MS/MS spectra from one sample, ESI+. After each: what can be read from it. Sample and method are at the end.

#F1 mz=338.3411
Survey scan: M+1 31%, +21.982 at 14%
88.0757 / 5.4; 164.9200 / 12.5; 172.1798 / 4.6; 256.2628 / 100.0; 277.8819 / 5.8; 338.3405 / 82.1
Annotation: Composition C22H44NO+; not identified further. Elutes at 9.6 min.
Candidates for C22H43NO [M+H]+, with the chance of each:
N-cyclohexylhexadecanamide, CCCCCCCCCCCCCCCC(=O)NC1CCCCC1 (0.35)
none of these (0.65)
Peak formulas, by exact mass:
m/z 88.0757 C4H10NO+
m/z 256.2628 C16H34NO+ (loss of C6H10)
m/z 338.3405 C22H44NO+ precursor

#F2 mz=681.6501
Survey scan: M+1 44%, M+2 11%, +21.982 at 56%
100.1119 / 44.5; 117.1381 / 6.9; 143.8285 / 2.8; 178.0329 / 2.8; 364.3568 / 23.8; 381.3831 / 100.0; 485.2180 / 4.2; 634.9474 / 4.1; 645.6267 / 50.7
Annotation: Likely formula C42H84N2O4 ([M+H]+, ion C42H85N2O4+). Likely class: Fatty Acyls. Elutes at 9.7 min.
Candidates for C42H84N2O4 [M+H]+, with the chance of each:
CCCCCCC(O)CCCCCCCCCCC(=O)NCCCCCCNC(=O)CCCCCCCCCCC(O)CCCCCC (0.30)
none of these (0.70)
Peak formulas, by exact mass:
m/z 100.1119 C6H14N+
m/z 117.1381 C6H17N2+
m/z 364.3568 C24H46NO+
m/z 381.3831 C24H49N2O+
m/z 645.6267 C42H81N2O2+ (loss of 2 H2O)

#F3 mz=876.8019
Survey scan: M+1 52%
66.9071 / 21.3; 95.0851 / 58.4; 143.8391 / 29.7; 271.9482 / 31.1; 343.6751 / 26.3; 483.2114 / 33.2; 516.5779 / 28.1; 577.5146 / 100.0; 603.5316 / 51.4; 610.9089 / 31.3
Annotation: [M+NH4]+ of TG 52:2, C55H102O6 (rule-based lipid annotation). Elutes at 9.7 min.
Peak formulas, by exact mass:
m/z 95.0851 C7H11+
m/z 603.5316 C39H71O4+

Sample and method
Sample origin: Homo sapiens
Instrument: Thermo Q Exactive Orbitrap
Treatment: 13C3 serine tracer
Strain: A549
Material: lung cancer cells
Method: reversed phase C18, positive mode
Genotype: wild type
Time: 24 hours
Title: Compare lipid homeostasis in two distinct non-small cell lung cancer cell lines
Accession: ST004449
